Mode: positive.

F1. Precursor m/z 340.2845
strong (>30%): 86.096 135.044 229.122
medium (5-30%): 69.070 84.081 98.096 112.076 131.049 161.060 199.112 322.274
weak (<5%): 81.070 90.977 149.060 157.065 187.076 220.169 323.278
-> Fragments: 135.044 C8H7O2+, 112.076 C6H10NO+, 98.096 C6H12N+, 86.096 C5H12N+. C20H38NO3+; most likely C20H37NO3 as [M+H]+. No structure assigned. Observed at 5.5 min.

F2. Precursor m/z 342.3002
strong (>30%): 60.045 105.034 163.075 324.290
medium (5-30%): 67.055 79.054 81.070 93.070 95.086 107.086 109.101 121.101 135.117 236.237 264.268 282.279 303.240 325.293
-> Peaks explained: 324.290 C20H38NO2+, 105.034 C7H5O+, 60.045 C2H6NO+. C20H40NO3+; most likely C20H39NO3 as [M+H]+. No structure assigned. Observed at 5.6 min.

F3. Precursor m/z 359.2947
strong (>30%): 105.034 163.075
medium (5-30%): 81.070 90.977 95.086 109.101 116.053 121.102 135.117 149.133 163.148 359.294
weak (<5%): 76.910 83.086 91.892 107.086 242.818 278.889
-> Ion formula C24H39O2+; adduct and structure open. Observed at 5.7 min.
Possible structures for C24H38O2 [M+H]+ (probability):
- 1-Phenyloctadecane-1,3-dione, CCCCCCCCCCCCCCCC(=O)CC(=O)c1ccccc1 0.45
- [(E)-heptadec-1-enyl] benzoate, CCCCCCCCCCCCCCCC=COC(=O)c1ccccc1 0.04
- other 0.51

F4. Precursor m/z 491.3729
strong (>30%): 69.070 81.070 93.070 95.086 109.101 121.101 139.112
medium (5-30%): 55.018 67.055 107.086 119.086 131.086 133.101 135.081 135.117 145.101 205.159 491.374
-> Ion formula C30H51O5+; adduct and structure open. Observed at 5.8 min.

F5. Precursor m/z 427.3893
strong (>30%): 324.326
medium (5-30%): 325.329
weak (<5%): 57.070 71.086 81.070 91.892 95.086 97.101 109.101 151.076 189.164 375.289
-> Ion formula C25H51N2O3+; adduct and structure open. Observed at 5.8 min.
Possible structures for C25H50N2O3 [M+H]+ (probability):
- carboxymethyl-dimethyl-[3-(octadecanoylamino)propyl]azanium, CCCCCCCCCCCCCCCCCC(=O)NCCC[N+](C)(C)CC(=O)[O-] 0.48
- CC(C)CCCCCCCCCCCCCCC(=O)NCCC[N+](C)(C)CC(=O)[O-] 0.04
- CCCCCCCCCC(CCCCCCC)C([O-])=NCCC[N+](C)(C)CC(=O)O 0.03
- other 0.45

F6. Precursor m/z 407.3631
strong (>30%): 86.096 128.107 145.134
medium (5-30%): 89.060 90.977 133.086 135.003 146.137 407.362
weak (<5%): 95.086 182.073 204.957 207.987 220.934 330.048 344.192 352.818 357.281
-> C25H47N2O2+; most likely C25H46N2O2 as [M+H]+. No structure assigned. Observed at 6.0 min.

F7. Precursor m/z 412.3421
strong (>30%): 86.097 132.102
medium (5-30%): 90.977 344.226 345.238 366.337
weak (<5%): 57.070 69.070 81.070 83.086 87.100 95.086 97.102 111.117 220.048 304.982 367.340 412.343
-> Peaks explained: 366.337 C23H44NO2+, 132.102 C6H14NO2+, 86.097 C5H12N+, 81.070 C6H9+. Ion formula C24H46NO4+; adduct and structure open. Observed at 6.1 min.

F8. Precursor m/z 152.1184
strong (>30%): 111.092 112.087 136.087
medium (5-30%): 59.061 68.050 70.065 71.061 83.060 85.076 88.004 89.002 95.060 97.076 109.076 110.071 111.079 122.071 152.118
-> Ion formula probably C8H14N3+. Observed at 7.9 min.

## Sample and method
Source: Homo sapiens
MS platform: Q Exactive
Study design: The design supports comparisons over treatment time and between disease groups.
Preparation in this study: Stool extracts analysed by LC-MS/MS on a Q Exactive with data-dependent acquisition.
Clinical group: Crohn's disease
Material: feces
Time: week 2
Study: Untargeted Metabolomics Samples UCSD
